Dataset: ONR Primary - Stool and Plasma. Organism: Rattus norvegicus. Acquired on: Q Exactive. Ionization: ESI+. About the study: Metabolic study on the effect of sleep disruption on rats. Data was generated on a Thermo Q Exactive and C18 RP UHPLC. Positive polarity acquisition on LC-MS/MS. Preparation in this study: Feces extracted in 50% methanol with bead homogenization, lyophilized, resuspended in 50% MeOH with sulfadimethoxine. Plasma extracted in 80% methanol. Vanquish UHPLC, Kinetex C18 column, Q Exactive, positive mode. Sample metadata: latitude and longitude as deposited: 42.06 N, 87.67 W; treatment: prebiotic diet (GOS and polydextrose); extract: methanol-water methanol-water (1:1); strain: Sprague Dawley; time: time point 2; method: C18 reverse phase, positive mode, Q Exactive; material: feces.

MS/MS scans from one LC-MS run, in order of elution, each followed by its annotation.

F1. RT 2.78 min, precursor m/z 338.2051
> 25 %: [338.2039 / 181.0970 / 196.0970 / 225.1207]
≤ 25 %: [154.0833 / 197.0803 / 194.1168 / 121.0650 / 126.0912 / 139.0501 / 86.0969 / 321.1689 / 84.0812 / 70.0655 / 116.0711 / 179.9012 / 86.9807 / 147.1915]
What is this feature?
Likely formula C15H29N3O4 ([M+Na]+, ion C15H29N3NaO4+).
Annotated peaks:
338.2039 = C15H29N3NaO4+ (precursor)
225.1207 = C9H18N2NaO3+ (loss of C6H11NO)
197.0803 = C10H13O4+ (loss of C5H16N3Na)
196.0970 = C10H14NO3+ (loss of C5H15N2NaO)
194.1168 = C11H16NO2+ (loss of C4H13N2NaO2)
181.0970 = C9H13N2O2+ (loss of C6H16NNaO2)
139.0501 = C6H7N2O2+ (loss of C9H22NNaO2)
126.0912 = C7H12NO+
121.0650 = C8H9O+
116.0711 = C5H10NO2+
86.0969 = C5H12N+
84.0812 = C5H10N+
70.0655 = C4H8N+

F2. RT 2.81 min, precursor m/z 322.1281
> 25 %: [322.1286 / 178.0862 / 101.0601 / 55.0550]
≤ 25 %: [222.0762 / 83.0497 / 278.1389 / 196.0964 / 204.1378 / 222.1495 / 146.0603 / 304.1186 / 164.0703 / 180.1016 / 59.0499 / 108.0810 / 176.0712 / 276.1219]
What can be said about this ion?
The ion is C16H20NO6+.
Annotated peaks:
322.1286 = C16H20NO6+ (precursor)
304.1186 = C16H18NO5+ (loss of H2O)
278.1389 = C15H20NO4+ (loss of CO2)
222.1495 = C13H20NO2+ (loss of C3O4)
222.0762 = C11H12NO4+ (loss of C5H8O2)
204.1378 = C13H18NO+ (loss of C3H2O5)
196.0964 = C10H14NO3+ (loss of C6H6O3)
180.1016 = C10H14NO2+ (loss of C6H6O4)
178.0862 = C10H12NO2+ (loss of C6H8O4)
176.0712 = C10H10NO2+ (loss of C6H10O4)
164.0703 = C9H10NO2+ (loss of C7H10O4)
146.0603 = C9H8NO+ (loss of C7H12O5)
108.0810 = C7H10N+
101.0601 = C5H9O2+
83.0497 = C5H7O+
59.0499 = C3H7O+
55.0550 = C4H7+

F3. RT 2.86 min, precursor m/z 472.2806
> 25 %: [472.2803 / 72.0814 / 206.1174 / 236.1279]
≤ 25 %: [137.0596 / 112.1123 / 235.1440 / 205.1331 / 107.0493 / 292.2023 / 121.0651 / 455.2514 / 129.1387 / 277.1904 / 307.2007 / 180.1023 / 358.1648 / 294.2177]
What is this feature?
Likely formula C26H37N3O5 ([M+H]+, ion C26H38N3O5+). Likely class: Phenols.
Annotated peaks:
472.2803 = C26H38N3O5+ (precursor)
358.1648 = C20H24NO5+ (loss of C6H14N2)
294.2177 = C16H28N3O2+ (loss of C10H10O3)
292.2023 = C16H26N3O2+ (loss of C10H12O3)
277.1904 = C16H25N2O2+ (loss of C10H13NO3)
236.1279 = C13H18NO3+
235.1440 = C13H19N2O2+
206.1174 = C12H16NO2+
205.1331 = C12H17N2O+
180.1023 = C10H14NO2+
137.0596 = C8H9O2+
129.1387 = C7H17N2+
121.0651 = C8H9O+
112.1123 = C7H14N+
107.0493 = C7H7O+
72.0814 = C4H10N+
Chance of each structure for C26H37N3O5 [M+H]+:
COc1cc(CCC(=O)NCCCN(CCCCN)C(=O)CCc2ccc(O)cc2)ccc1O (in silico) 12%
COc1cc(CCC(=O)N(CCCCN)CCCNC(=O)CCc2ccc(O)cc2)ccc1O (in silico) 5%
not listed 83%

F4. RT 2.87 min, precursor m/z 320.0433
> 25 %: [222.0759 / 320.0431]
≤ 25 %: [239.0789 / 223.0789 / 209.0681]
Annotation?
Ion C11H14NO8S+; neutral C11H13NO8S, RDBE 6; structure open.
Annotated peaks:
320.0431 = C11H14NO8S+ (precursor)
239.0789 = C11H13NO5+•
222.0759 = C11H12NO4+ (loss of H2O4S)

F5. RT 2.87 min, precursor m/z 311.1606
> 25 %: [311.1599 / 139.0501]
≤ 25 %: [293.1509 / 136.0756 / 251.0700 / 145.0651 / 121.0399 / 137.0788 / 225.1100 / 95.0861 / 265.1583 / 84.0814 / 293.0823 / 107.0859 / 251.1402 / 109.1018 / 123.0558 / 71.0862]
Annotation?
Best formula C15H22N2O5 as [M+H]+; not identified further.
Annotated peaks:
311.1599 = C15H23N2O5+ (precursor)
293.1509 = C15H21N2O4+ (loss of H2O)
251.1402 = C13H19N2O3+ (loss of C2H4O2)
145.0651 = C10H9O+ (loss of C5H14N2O4)
139.0501 = C6H7N2O2+ (loss of C9H16O3)
136.0756 = C8H10NO+ (loss of C7H13NO4)
123.0558 = C6H7N2O+ (loss of C9H16O4)
121.0399 = C6H5N2O+ (loss of C9H18O4)
109.1018 = C8H13+
107.0859 = C8H11+
95.0861 = C7H11+
84.0814 = C5H10N+
71.0862 = C5H11+

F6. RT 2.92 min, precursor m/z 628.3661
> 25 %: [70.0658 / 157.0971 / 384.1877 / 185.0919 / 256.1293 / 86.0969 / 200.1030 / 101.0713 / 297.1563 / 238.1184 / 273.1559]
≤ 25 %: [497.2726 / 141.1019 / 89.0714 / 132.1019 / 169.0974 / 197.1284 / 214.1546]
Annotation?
Likely formula C28H49N7O9 ([M+H]+, ion C28H50N7O9+). Likely class: Polypeptides.
Annotated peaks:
497.2726 = C22H37N6O7+ (loss of C6H13NO2)
384.1877 = C16H26N5O6+
297.1563 = C13H21N4O4+
273.1559 = C11H21N4O4+
256.1293 = C11H18N3O4+
238.1184 = C11H16N3O3+
214.1546 = C10H20N3O2+
200.1030 = C8H14N3O3+
197.1284 = C10H17N2O2+
185.0919 = C8H13N2O3+
169.0974 = C8H13N2O2+
157.0971 = C7H13N2O2+
141.1019 = C7H13N2O+
132.1019 = C6H14NO2+
101.0713 = C4H9N2O+
89.0714 = C3H9N2O+
86.0969 = C5H12N+
70.0658 = C4H8N+

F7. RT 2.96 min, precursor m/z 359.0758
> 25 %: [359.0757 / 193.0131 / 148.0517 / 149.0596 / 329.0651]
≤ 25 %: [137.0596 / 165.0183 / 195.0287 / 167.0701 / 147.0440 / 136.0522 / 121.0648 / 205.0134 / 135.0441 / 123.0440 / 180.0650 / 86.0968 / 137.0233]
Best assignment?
Likely formula C18H14O8 ([M+H]+, ion C18H15O8+). Likely class: Coumarinolignans.
Annotated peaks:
359.0757 = C18H15O8+ (precursor)
329.0651 = C17H13O7+ (loss of CH2O)
195.0287 = C9H7O5+ (loss of C9H8O3)
193.0131 = C9H5O5+ (loss of C9H10O3)
165.0183 = C8H5O4+ (loss of C10H10O4)
149.0596 = C9H9O2+
148.0517 = C9H8O2+•
147.0440 = C9H7O2+
137.0596 = C8H9O2+
137.0233 = C7H5O3+
136.0522 = C8H8O2+•
135.0441 = C8H7O2+
123.0440 = C7H7O2+
121.0648 = C8H9O+
Chance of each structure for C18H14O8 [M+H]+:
O=c1ccc2cc3c(c(O)c2o1)OC(CO)C(c1ccc(O)c(O)c1)O3 (in silico) 6%
O=c1ccc2cc(O)c3c(c2o1)OC(CO)C(c1ccc(O)c(O)c1)O3 (in silico) 6%
not listed 88%

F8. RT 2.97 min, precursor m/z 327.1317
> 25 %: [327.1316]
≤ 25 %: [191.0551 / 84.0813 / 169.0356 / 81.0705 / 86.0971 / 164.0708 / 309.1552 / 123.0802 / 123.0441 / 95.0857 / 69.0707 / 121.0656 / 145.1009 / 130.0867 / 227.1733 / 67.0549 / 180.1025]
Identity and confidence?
The ion is C16H20N2NaO4+. This ion alone may not settle the call.
Annotated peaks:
327.1316 = C16H20N2NaO4+ (precursor)
191.0551 = C8H10NNaO3+•
180.1025 = C10H14NO2+ (loss of C6H6NNaO2)
164.0708 = C9H10NO2+ (loss of C7H10NNaO2)
145.1009 = C11H13+ (loss of C5H7N2NaO4)
130.0867 = C6H12NO2+ (loss of C10H8NNaO2)
123.0802 = C8H11O+
123.0441 = C7H7O2+
121.0656 = C8H9O+
95.0857 = C7H11+
86.0971 = C5H12N+
84.0813 = C5H10N+
81.0705 = C6H9+
69.0707 = C5H9+
67.0549 = C5H7+

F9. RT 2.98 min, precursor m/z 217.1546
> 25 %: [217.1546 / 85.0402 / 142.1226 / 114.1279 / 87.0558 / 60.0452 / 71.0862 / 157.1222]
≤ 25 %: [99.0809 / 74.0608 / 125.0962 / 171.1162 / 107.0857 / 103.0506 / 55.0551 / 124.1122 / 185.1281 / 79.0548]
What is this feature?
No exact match. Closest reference: prima-1, O=C1C2CCN(CC2)C1(CO)CO ([M+NH4]+ 203.1390), shifted by +14.0157 (+CH2). So [M+NH4]+ of C10H17NO3. Likely change: one more CH2 (methylated form or homolog). Treat the relationship as a lead only.
Annotated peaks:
217.1546 = C10H21N2O3+ (precursor)
185.1281 = C9H17N2O2+ (loss of CH4O)
157.1222 = C9H17O2+ (loss of CH4N2O)
142.1226 = C8H16NO+ (loss of C2H5NO2)
125.0962 = C8H13O+ (loss of C2H8N2O2)
124.1122 = C8H14N+ (loss of C2H7NO3)
114.1279 = C7H16N+ (loss of C3H5NO3)
107.0857 = C8H11+ (loss of C2H10N2O3)
103.0506 = C3H7N2O2+ (loss of C7H14O)
99.0809 = C6H11O+ (loss of C4H10N2O2)
87.0558 = C3H7N2O+ (loss of C7H14O2)
85.0402 = C3H5N2O+ (loss of C7H16O2)
79.0548 = C6H7+ (loss of C4H14N2O3)
74.0608 = C3H8NO+ (loss of C7H13NO2)
71.0862 = C5H11+ (loss of C5H10N2O3)
60.0452 = C2H6NO+ (loss of C8H15NO2)
55.0551 = C4H7+ (loss of C6H14N2O3)

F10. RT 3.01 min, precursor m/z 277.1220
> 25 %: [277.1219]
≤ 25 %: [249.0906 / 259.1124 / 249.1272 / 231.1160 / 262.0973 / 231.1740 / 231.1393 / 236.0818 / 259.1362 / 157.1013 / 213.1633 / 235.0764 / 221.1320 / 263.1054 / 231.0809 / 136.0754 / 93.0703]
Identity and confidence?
The ion is C19H17O2+.
Annotated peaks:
277.1219 = C19H17O2+ (precursor)
259.1124 = C19H15O+ (loss of H2O)
249.1272 = C18H17O+ (loss of CO)
249.0906 = C17H13O2+ (loss of C2H4)
235.0764 = C16H11O2+ (loss of C3H6)
231.0809 = C17H11O+ (loss of C2H6O)
221.1320 = C17H17+ (loss of C2O2)
157.1013 = C12H13+ (loss of C7H4O2)
93.0703 = C7H9+ (loss of C12H8O2)
Chance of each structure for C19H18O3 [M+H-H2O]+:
CC12c3ccc4c(c3C(=O)c3occ(c31)CCC2O)CCC4 6%
O=C1C=CCCc2ccc(O)c(c2)-c2cc(ccc2O)CC1 4%
not listed 90%

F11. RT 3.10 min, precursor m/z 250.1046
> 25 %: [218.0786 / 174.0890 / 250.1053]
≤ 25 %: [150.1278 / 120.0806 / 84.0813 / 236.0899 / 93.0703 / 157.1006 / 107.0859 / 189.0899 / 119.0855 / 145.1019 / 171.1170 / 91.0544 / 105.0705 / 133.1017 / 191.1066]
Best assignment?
Likely formula C11H17NO4 ([M+Na]+, ion C11H17NNaO4+).
Annotated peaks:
250.1053 = C11H17NNaO4+ (precursor)
236.0899 = C10H15NNaO4+ (loss of CH2)
218.0786 = C10H13NNaO3+ (loss of CH4O)
189.0899 = C10H14NaO2+ (loss of CH3NO2)
174.0890 = C9H13NNaO+ (loss of C2H4O3)
133.1017 = C10H13+ (loss of CH4NNaO4)
120.0806 = C8H10N+ (loss of C3H7NaO4)
119.0855 = C9H11+ (loss of C2H6NNaO4)
107.0859 = C8H11+ (loss of C3H6NNaO4)
105.0705 = C8H9+ (loss of C3H8NNaO4)
93.0703 = C7H9+ (loss of C4H8NNaO4)
91.0544 = C7H7+ (loss of C4H10NNaO4)
84.0813 = C5H10N+ (loss of C6H7NaO4)

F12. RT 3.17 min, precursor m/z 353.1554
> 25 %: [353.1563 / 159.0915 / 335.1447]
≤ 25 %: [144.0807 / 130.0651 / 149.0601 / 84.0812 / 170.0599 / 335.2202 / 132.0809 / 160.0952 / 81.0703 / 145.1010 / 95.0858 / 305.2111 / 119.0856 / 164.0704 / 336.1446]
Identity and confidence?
Ion C13H25N2O9+; neutral C13H24N2O9, RDBE 3; structure open.
Annotated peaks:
353.1563 = C13H25N2O9+ (precursor)
335.1447 = C13H23N2O8+ (loss of H2O)
170.0599 = C11H8NO+ (loss of C2H17NO8)
164.0704 = C9H10NO2+ (loss of C4H15NO7)
159.0915 = C10H11N2+ (loss of C3H14O9)
149.0601 = C9H9O2+
145.1010 = C11H13+
144.0807 = C10H10N+
132.0809 = C9H10N+
130.0651 = C9H8N+
119.0856 = C9H11+
95.0858 = C7H11+
84.0812 = C5H10N+
81.0703 = C6H9+

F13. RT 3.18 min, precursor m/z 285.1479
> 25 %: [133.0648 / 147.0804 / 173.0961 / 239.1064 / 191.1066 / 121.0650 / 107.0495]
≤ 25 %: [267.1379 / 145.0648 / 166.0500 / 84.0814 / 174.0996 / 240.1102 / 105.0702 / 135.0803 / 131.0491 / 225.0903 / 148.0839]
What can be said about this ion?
The ion is C18H21O3+.
Annotated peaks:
267.1379 = C18H19O2+ (loss of H2O)
239.1064 = C16H15O2+ (loss of C2H6O)
191.1066 = C12H15O2+ (loss of C6H6O)
173.0961 = C12H13O+ (loss of C6H8O2)
147.0804 = C10H11O+ (loss of C8H10O2)
145.0648 = C10H9O+ (loss of C8H12O2)
135.0803 = C9H11O+ (loss of C9H10O2)
133.0648 = C9H9O+ (loss of C9H12O2)
131.0491 = C9H7O+ (loss of C9H14O2)
121.0650 = C8H9O+ (loss of C10H12O2)
107.0495 = C7H7O+ (loss of C11H14O2)
105.0702 = C8H9+ (loss of C10H12O3)

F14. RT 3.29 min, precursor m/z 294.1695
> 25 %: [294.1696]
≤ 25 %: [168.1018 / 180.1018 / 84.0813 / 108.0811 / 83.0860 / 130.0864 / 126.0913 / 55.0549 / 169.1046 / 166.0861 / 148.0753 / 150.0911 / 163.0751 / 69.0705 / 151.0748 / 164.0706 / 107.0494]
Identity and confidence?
The ion is C16H24NO4+.
Annotated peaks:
294.1696 = C16H24NO4+ (precursor)
180.1018 = C10H14NO2+ (loss of C6H10O2)
168.1018 = C9H14NO2+ (loss of C7H10O2)
166.0861 = C9H12NO2+ (loss of C7H12O2)
164.0706 = C9H10NO2+ (loss of C7H14O2)
163.0751 = C10H11O2+ (loss of C6H13NO2)
151.0748 = C9H11O2+ (loss of C7H13NO2)
150.0911 = C9H12NO+ (loss of C7H12O3)
148.0753 = C9H10NO+ (loss of C7H14O3)
130.0864 = C6H12NO2+ (loss of C10H12O2)
126.0913 = C7H12NO+ (loss of C9H12O3)
108.0811 = C7H10N+ (loss of C9H14O4)
107.0494 = C7H7O+ (loss of C9H17NO3)
84.0813 = C5H10N+
83.0860 = C6H11+
69.0705 = C5H9+
55.0549 = C4H7+

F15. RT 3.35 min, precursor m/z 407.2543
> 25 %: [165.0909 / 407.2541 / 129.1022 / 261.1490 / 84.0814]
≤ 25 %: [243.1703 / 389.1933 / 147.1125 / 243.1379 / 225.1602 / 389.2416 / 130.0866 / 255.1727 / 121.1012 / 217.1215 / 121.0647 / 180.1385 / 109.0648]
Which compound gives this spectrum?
Likely formula C22H34N2O5 ([M+H]+, ion C22H35N2O5+).
Annotated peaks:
407.2541 = C22H35N2O5+ (precursor)
261.1490 = C16H21O3+ (loss of C6H14N2O2)
243.1703 = C12H23N2O3+ (loss of C10H12O2)
243.1379 = C16H19O2+ (loss of C6H16N2O3)
225.1602 = C12H21N2O2+ (loss of C10H14O3)
180.1385 = C11H18NO+
165.0909 = C10H13O2+
147.1125 = C6H15N2O2+
130.0866 = C6H12NO2+
129.1022 = C6H13N2O+
121.1012 = C9H13+
121.0647 = C8H9O+
109.0648 = C7H9O+
84.0814 = C5H10N+
Chance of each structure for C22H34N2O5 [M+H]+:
Cc1c(C)c2c(c(C)c1O)CCC(C)(CCC(=O)NC(CCCCN)C(=O)O)O2 (in silico) 17%
Cc1c(C)c2c(c(C)c1O)CCC(C)(CCC(=O)NCCCCC(N)C(=O)O)O2 (in silico) 5%
not listed 78%

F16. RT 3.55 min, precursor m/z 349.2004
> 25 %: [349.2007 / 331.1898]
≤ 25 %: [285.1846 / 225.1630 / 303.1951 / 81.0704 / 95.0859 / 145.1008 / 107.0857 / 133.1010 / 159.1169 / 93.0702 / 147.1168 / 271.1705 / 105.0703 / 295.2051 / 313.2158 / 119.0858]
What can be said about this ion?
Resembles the [M+H-H2O]+ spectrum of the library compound (CC1(C(=O)O)CCCC2(C)C1CCC13CC(CCC21)C1(CO)OC31, m/z 317.2111); the precursor differs by +O2. That gives C20H29O5+. The formula is firmer than the structure.
Annotated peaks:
349.2007 = C20H29O5+ (precursor)
331.1898 = C20H27O4+ (loss of H2O)
303.1951 = C19H27O3+ (loss of CH2O2)
285.1846 = C19H25O2+ (loss of CH2O2 + H2O)
159.1169 = C12H15+ (loss of C8H14O5)
147.1168 = C11H15+
145.1008 = C11H13+
133.1010 = C10H13+
119.0858 = C9H11+
107.0857 = C8H11+
105.0703 = C8H9+
95.0859 = C7H11+
93.0702 = C7H9+
81.0704 = C6H9+

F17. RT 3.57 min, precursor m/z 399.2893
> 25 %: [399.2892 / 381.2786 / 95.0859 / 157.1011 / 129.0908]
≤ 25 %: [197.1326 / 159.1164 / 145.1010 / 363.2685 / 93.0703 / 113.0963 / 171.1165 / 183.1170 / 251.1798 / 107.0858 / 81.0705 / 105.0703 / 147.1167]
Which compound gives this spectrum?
The ion is C26H39O3+. Likely class: Steroids and steroid derivatives.
Annotated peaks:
399.2892 = C26H39O3+ (precursor)
381.2786 = C26H37O2+ (loss of H2O)
363.2685 = C26H35O+ (loss of 2 H2O)
251.1798 = C19H23+ (loss of C7H16O3)
197.1326 = C15H17+
183.1170 = C14H15+
171.1165 = C13H15+
159.1164 = C12H15+
157.1011 = C12H13+
147.1167 = C11H15+
145.1010 = C11H13+
129.0908 = C7H13O2+
113.0963 = C7H13O+
107.0858 = C8H11+
105.0703 = C8H9+
95.0859 = C7H11+
93.0703 = C7H9+
81.0705 = C6H9+

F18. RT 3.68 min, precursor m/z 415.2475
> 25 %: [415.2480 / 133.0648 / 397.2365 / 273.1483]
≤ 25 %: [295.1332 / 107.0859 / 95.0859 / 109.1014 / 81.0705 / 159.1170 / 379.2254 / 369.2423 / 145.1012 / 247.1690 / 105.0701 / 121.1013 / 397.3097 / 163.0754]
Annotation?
Formula only (level 4): ion C25H35O5+; adduct uncertain.
Annotated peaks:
415.2480 = C25H35O5+ (precursor)
397.2365 = C25H33O4+ (loss of H2O)
369.2423 = C24H33O3+ (loss of CH2O2)
273.1483 = C17H21O3+ (loss of C8H14O2)
247.1690 = C16H23O2+ (loss of C9H12O3)
163.0754 = C10H11O2+
159.1170 = C12H15+
145.1012 = C11H13+
133.0648 = C9H9O+
121.1013 = C9H13+
109.1014 = C8H13+
107.0859 = C8H11+
105.0701 = C8H9+
95.0859 = C7H11+
81.0705 = C6H9+

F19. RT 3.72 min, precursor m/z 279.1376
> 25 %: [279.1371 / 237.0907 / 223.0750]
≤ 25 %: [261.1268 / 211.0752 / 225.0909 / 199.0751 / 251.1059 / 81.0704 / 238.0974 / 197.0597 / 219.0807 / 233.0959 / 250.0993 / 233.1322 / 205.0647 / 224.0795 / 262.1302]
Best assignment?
The ion is C19H19O2+.
Annotated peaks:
279.1371 = C19H19O2+ (precursor)
261.1268 = C19H17O+ (loss of H2O)
250.0993 = C17H14O2+•
237.0907 = C16H13O2+ (loss of C3H6)
233.1322 = C18H17+ (loss of CH2O2)
233.0959 = C17H13O+ (loss of C2H6O)
225.0909 = C15H13O2+ (loss of C4H6)
223.0750 = C15H11O2+ (loss of C4H8)
219.0807 = C16H11O+ (loss of C3H8O)
211.0752 = C14H11O2+ (loss of C5H8)
205.0647 = C15H9O+ (loss of C4H10O)
199.0751 = C13H11O2+ (loss of C6H8)
197.0597 = C13H9O2+ (loss of C6H10)
81.0704 = C6H9+ (loss of C13H10O2)
Chance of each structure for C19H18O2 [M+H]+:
Oc1ccc2cc1-c1cc(ccc1O)CCC=CC=CC2 10%
not listed 90%

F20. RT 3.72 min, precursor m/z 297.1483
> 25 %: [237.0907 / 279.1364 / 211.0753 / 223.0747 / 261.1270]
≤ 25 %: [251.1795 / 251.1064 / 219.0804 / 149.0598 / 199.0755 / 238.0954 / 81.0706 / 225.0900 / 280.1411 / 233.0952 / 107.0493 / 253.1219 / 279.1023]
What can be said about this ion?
Likely formula C19H20O3 ([M+H]+, ion C19H21O3+).
Annotated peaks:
261.1270 = C19H17O+ (loss of 2 H2O)
253.1219 = C17H17O2+ (loss of C2H4O)
251.1064 = C17H15O2+ (loss of C2H6O)
237.0907 = C16H13O2+ (loss of C3H8O)
223.0747 = C15H11O2+ (loss of C4H10O)
219.0804 = C16H11O+ (loss of C3H10O2)
211.0753 = C14H11O2+ (loss of C5H10O)
199.0755 = C13H11O2+ (loss of C6H10O)
149.0598 = C9H9O2+ (loss of C10H12O)
107.0493 = C7H7O+ (loss of C12H14O2)
81.0706 = C6H9+

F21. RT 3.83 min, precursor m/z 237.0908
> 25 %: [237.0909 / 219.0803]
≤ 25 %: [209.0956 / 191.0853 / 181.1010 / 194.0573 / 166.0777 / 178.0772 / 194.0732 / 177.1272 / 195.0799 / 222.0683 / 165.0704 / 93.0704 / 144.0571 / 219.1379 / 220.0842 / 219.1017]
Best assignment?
The ion is C16H13O2+.
Annotated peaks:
237.0909 = C16H13O2+ (precursor)
219.0803 = C16H11O+ (loss of H2O)
209.0956 = C15H13O+ (loss of CO)
195.0799 = C14H11O+ (loss of C2H2O)
194.0732 = C14H10O+•
191.0853 = C15H11+ (loss of CH2O2)
181.1010 = C14H13+ (loss of C2O2)
178.0772 = C14H10+•
166.0777 = C13H10+•
165.0704 = C13H9+ (loss of C3H4O2)

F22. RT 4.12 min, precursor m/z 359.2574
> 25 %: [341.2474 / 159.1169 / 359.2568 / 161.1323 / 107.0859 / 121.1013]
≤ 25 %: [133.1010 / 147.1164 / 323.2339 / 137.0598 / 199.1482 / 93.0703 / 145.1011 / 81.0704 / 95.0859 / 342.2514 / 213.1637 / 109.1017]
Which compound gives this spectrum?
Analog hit: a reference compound | CC(CCC(=O)O)C1CCC2C3C(O)CC4CC(=O)CCC4(C)C3CCC12C | [M+H-H2O]+ | delta -14.0157 | -CH2. Ion formula C23H35O3+. The formula is firmer than the structure.
Annotated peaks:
359.2568 = C23H35O3+ (precursor)
341.2474 = C23H33O2+ (loss of H2O)
213.1637 = C16H21+ (loss of C7H14O3)
199.1482 = C15H19+ (loss of C8H16O3)
161.1323 = C12H17+ (loss of C11H18O3)
159.1169 = C12H15+
147.1164 = C11H15+
145.1011 = C11H13+
133.1010 = C10H13+
121.1013 = C9H13+
109.1017 = C8H13+
107.0859 = C8H11+
95.0859 = C7H11+
93.0703 = C7H9+
81.0704 = C6H9+

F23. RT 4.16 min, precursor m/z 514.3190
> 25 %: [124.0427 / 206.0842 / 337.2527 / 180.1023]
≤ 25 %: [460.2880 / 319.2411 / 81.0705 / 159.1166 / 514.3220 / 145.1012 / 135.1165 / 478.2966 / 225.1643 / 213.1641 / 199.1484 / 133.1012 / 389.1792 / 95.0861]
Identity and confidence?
Likely formula C27H47NO6S ([M+H]+, ion C27H48NO6S+). Likely class: Steroids and steroid derivatives.
Annotated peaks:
514.3220 = C27H48NO6S+ (precursor)
460.2880 = C27H42NO3S+ (loss of 3 H2O)
337.2527 = C24H33O+ (loss of C3H15NO5S)
225.1643 = C17H21+
213.1641 = C16H21+
206.0842 = C8H16NO3S+
199.1484 = C15H19+
180.1023 = C10H14NO2+
159.1166 = C12H15+
145.1012 = C11H13+
135.1165 = C10H15+
133.1012 = C10H13+
124.0427 = C3H10NO2S+
95.0861 = C7H11+
81.0705 = C6H9+
Chance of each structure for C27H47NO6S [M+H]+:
CC(CCC(=O)NCCS(C)(=O)=O)C1CCC2C3C(O)CC4CC(O)CCC4(C)C3CC(O)C12C 16%
CC(CCC(=O)NCCS(C)(=O)=O)C1CCC2C3C(O)C(O)C4CC(O)CCC4(C)C3CCC12C (in silico) 4%
not listed 80%

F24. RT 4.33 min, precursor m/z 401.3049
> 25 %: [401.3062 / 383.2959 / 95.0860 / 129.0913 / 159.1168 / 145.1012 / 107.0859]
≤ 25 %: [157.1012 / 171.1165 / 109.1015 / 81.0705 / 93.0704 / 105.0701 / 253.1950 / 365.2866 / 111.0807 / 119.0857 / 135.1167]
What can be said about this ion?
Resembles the [M+H]+ spectrum of 9-acetyl-17-hydroxy-10,14-dimethyl-20-oxahexacyclo[11.9.0.0<2,10>.0<4,9>.0<14, 19>.0<19,21>]docosane (CC(=O)C12CCCCC1CC1C3CC4OC45CC(O)CCC5(C)C3CCC12C, m/z 387.2894); the precursor differs by +CH2. So [M+H]+ of C26H40O3. Treat the relationship as a lead only.
Annotated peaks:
401.3062 = C26H41O3+ (precursor)
383.2959 = C26H39O2+ (loss of H2O)
171.1165 = C13H15+
159.1168 = C12H15+
157.1012 = C12H13+
145.1012 = C11H13+
135.1167 = C10H15+
119.0857 = C9H11+
109.1015 = C8H13+
107.0859 = C8H11+
105.0701 = C8H9+
95.0860 = C7H11+
93.0704 = C7H9+
81.0705 = C6H9+

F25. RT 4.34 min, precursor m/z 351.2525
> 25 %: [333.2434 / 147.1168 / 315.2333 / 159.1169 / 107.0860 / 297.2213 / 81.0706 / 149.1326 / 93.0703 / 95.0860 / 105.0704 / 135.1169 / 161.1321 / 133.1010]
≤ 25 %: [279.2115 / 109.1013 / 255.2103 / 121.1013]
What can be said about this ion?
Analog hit: pregnenolone | CC(=O)C1CCC2C3CC=C4CC(O)CCC4(C)C3CCC12C | [M+H]+ | delta +34.0055 | +H2O2. That gives C21H34O4 ([M+H]+). Reads as two hydroxyls across a double bond. The link is tentative.
Annotated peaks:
333.2434 = C21H33O3+ (loss of H2O)
315.2333 = C21H31O2+ (loss of 2 H2O)
255.2103 = C19H27+ (loss of C2H8O4)
161.1321 = C12H17+ (loss of C9H18O4)
159.1169 = C12H15+ (loss of C9H20O4)
149.1326 = C11H17+
147.1168 = C11H15+
135.1169 = C10H15+
133.1010 = C10H13+
121.1013 = C9H13+
109.1013 = C8H13+
107.0860 = C8H11+
105.0704 = C8H9+
95.0860 = C7H11+
93.0703 = C7H9+
81.0706 = C6H9+

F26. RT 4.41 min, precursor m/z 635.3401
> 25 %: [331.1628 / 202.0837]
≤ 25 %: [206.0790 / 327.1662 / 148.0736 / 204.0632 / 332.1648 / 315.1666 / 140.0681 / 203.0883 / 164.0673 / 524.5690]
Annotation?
Unknown.

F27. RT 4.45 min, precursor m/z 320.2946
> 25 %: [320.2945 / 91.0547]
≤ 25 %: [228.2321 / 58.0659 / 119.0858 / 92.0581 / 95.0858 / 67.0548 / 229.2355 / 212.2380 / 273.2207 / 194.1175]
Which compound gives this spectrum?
Likely formula C21H38NO ([M]+, ion C21H38NO+). Likely class: Benzene and substituted derivatives.
Annotated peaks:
320.2945 = C21H38NO+ (precursor)
228.2321 = C14H30NO+ (loss of C7H8)
119.0858 = C9H11+
91.0547 = C7H7+
58.0659 = C3H8N+
Chance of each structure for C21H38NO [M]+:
benzyl-(12-hydroxydodecyl)-dimethylazanium, C[N+](C)(CCCCCCCCCCCCO)Cc1ccccc1 48%
benzyl-(2-hydroxydodecyl)-dimethylazanium, CCCCCCCCCCC(O)C[N+](C)(C)Cc1ccccc1 12%
benzyl-(11-hydroxydodecyl)-dimethylazanium, CC(O)CCCCCCCCCC[N+](C)(C)Cc1ccccc1 10%
not listed 30%

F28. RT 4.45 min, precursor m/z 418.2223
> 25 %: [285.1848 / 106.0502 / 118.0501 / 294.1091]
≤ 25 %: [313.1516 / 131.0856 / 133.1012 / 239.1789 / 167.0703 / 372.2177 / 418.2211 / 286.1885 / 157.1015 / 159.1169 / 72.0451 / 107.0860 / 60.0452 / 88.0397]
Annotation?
The ion is C23H32NO6+. Likely class: Prenol lipids.
Annotated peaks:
418.2211 = C23H32NO6+ (precursor)
372.2177 = C22H30NO4+ (loss of CH2O2)
313.1516 = C15H23NO6+•
285.1848 = C19H25O2+ (loss of C4H7NO4)
239.1789 = C18H23+ (loss of C5H9NO6)
167.0703 = C9H11O3+
159.1169 = C12H15+
157.1015 = C12H13+
133.1012 = C10H13+
131.0856 = C10H11+
118.0501 = C4H8NO3+
107.0860 = C8H11+
106.0502 = C3H8NO3+
88.0397 = C3H6NO2+
72.0451 = C3H6NO+
60.0452 = C2H6NO+

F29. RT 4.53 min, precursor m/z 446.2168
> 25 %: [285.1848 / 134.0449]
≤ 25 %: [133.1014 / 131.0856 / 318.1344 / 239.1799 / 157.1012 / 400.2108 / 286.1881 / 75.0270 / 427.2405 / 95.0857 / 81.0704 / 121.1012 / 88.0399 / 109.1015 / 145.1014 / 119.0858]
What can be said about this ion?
Likely formula C24H31NO7 ([M+H]+, ion C24H32NO7+).
Annotated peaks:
318.1344 = C17H20NO5+ (loss of C7H12O2)
285.1848 = C19H25O2+ (loss of C5H7NO5)
239.1799 = C18H23+
157.1012 = C12H13+
145.1014 = C11H13+
134.0449 = C4H8NO4+
133.1014 = C10H13+
131.0856 = C10H11+
121.1012 = C9H13+
119.0858 = C9H11+
109.1015 = C8H13+
95.0857 = C7H11+
88.0399 = C3H6NO2+
81.0704 = C6H9+
